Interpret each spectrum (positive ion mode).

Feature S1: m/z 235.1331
235.134  1000 C14H19O3+ (precursor) | 217.122  683 C14H17O2+ | 217.085  433 | 189.127  583 C13H17O+ | 189.090  397 C12H13O2+ | 175.112  628 C12H15O+ | 175.076  480 C11H11O2+ | 171.117  397 C13H15+ | 161.133  316 C12H17+ | 161.096  468 C11H13O+ | 157.101  307 C12H13+ | 147.117  346 C11H15+ | 147.081  415 C10H11O+ | 145.101  391 C11H13+ | 133.101  465 C10H13+ | 119.086  456 C9H11+ | 105.070  461 C8H9+ | 101.060  296
Which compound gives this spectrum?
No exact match. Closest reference: parthenolide, C=C1C(=O)OC2C1CCC(C)=CCCC1(C)OC21 ([M+H]+ 249.1485), shifted by -14.0157 (-CH2). Ion C14H19O3+, neutral C14H18O3. The formula is firmer than the structure. Observed at 14.8 min.

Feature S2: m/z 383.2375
383.238  1000 C28H31O+ (precursor) | 367.208  39 | 313.159  38 C23H21O+ | 289.159  38 C21H21O+ | 273.128  122 C20H17O+ | 261.128  106 C19H17O+ | 243.117  39 C19H15+ | 231.117  38 C18H15+ | 221.097  570 C16H13O+ | 178.078  82 C14H10+• | 147.117  57 C11H15+ | 121.101  132 C9H13+ | 119.086  85 C9H11+ | 105.070  90 C8H9+ | 95.086  328 C7H11+ | 93.070  60 C7H9+ | 91.054  38 C7H7+ | 81.070  38 C6H9+
What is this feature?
Formula only (level 4): ion C28H31O+; adduct uncertain. Observed at 11.7 min.

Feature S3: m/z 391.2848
391.287  185 C24H39O4+ (precursor) | 359.259  482 C23H35O3+ | 331.264  91 C22H35O2+ | 275.201  1000 C18H27O2+ | 245.175  255 C13H25O4+ | 203.143  136 C14H19O+ | 191.107  425 C12H15O2+ | 177.128  150 C12H17O+ | 167.143  147 C11H19O+ | 159.117  71 C12H15+ | 149.133  250 C11H17+ | 149.024  353 C8H5O3+ | 107.086  83 C8H11+ | 95.086  91 C7H11+ | 93.070  95 C7H9+ | 85.065  137 C5H9O+ | 83.086  91 C6H11+ | 81.070  143 C6H9+
Identity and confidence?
Tentative composition C24H39O4+. Observed at 11.7 min.

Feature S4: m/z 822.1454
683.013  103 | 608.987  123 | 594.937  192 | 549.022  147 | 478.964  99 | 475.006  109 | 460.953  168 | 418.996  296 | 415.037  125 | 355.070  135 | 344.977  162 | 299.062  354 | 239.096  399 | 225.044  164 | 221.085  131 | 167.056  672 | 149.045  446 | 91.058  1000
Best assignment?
Unknown. Observed at 12.6 min.

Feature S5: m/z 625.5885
589.568  427 C38H73N2O2+ | 571.557  13 | 325.322  281 C20H41N2O+ | 308.295  1000 C20H38NO+ | 307.311  375 C20H39N2+
Identity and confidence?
The ion is C38H77N2O4+. Observed at 12.2 min.

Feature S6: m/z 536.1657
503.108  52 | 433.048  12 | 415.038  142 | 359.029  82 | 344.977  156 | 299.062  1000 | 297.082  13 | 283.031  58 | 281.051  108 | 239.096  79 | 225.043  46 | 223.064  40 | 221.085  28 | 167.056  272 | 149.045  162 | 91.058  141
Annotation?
Unknown. Observed at 12.8 min.

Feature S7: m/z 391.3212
391.321  43 C25H43O3+ (precursor) | 359.295  1000 C24H39O2+ | 359.263  43 | 331.300  256 C23H39O+ | 275.201  93 C18H27O2+ | 191.143  66 C13H19O+ | 179.143  43 C12H19O+ | 175.148  64 C13H19+ | 161.133  44 C12H17+ | 149.133  37 | 149.024  121 | 135.080  39 | 133.101  72 C10H13+ | 121.101  40 | 119.086  52 C9H11+ | 107.086  47 C8H11+ | 95.086  60 C7H11+ | 81.070  54 C6H9+
What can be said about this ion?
The ion is C25H43O3+. Observed at 11.8 min.

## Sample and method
Source given for the study: environmental samples
Acquired on: Q Exactive
Study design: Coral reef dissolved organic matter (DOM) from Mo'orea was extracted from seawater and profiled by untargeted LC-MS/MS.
Material: seawater DOM (PPL extract)
Method: Q Exactive LC-MS/MS, PPL extract
Setting: coral reef, Mo'orea
Data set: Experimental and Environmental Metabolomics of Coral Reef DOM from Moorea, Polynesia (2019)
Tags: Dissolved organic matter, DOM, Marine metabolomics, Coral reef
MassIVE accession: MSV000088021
